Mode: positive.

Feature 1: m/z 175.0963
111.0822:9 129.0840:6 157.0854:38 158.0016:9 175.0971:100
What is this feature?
C8H15O4+; most likely C8H14O4 as [M+H]+. No structure assigned. RT = 168 s.
Assigned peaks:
  175.0971 = precursor
  157.0854 = C8H13O3+
Chance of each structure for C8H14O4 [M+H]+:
  Suberic acid, O=C(O)CCCCCCC(=O)O: 0.11
  something else: 0.89

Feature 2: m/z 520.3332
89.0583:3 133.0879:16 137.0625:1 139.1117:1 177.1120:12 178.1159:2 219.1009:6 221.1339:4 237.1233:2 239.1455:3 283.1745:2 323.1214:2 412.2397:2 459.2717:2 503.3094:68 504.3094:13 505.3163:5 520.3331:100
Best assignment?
The ion is C22H50NO12+. RT = 176 s.
Assigned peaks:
  520.3331 = precursor
  503.3094 = C22H47O12+
  221.1339 = C17H17+
  219.1009 = C13H15O3+
  177.1120 = C8H17O4+

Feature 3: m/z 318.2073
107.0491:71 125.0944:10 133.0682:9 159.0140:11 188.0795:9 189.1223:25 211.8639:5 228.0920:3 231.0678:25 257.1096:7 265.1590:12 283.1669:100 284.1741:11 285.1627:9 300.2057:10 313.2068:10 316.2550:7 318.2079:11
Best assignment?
The ion is C19H28NO3+. RT = 268 s.
Assigned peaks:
  318.2079 = precursor
  283.1669 = C19H23O2+
  265.1590 = C19H21O+
  107.0491 = C7H7O+

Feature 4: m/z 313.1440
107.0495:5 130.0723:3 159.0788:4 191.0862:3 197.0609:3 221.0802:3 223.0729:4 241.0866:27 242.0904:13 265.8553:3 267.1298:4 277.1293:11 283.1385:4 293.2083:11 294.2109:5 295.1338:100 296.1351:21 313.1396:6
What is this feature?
The ion is C19H21O4+. RT = 342 s.
Assigned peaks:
  313.1396 = precursor
  295.1338 = C19H19O3+
  241.0866 = C15H13O3+
  107.0495 = C7H7O+

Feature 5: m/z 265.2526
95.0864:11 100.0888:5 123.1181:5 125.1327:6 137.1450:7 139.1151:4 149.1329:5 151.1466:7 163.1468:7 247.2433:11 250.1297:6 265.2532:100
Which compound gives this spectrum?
The ion is C18H33O+. RT = 457 s.
Assigned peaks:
  265.2532 = precursor
  247.2433 = C18H31+
  163.1468 = C12H19+
  149.1329 = C11H17+
  125.1327 = C9H17+
  95.0864 = C7H11+
Chance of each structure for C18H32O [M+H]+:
  CC1(C)CCCC2(C)C(CCCCO)C3CCC2C31: 0.04
  5-(1-hydroxypropan-2-yl)isolongifolane, CC(CO)C1CCC(C)(C)C23CCC(C2)C(C)(C)C13: 0.04
  CC(C)C(O)C1C2CCC3C2C(C)(C)CCCC31C: 0.03
  something else: 0.89

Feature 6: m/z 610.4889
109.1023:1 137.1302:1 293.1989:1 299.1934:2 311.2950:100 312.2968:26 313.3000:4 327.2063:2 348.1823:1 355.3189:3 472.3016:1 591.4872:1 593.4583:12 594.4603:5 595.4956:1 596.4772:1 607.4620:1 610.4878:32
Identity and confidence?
C32H68NO9+; most likely C32H64O9 as [M+NH4]+. No structure assigned. RT = 480 s.
Assigned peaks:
  610.4878 = precursor
  593.4583 = C32H65O9+
  311.2950 = C20H39O2+
Chance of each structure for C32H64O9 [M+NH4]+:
  CCCCCCCCCCCCCCCCCC(=O)OCCOCCOCCOCCOCCOCCOCCO: 0.57
  something else: 0.43

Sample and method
Organism or sample type: Homo sapiens
Mass spectrometer: maXis
Preparation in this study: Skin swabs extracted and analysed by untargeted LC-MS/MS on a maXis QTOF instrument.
Material: skin swab
Clinical group: psoriasis
Data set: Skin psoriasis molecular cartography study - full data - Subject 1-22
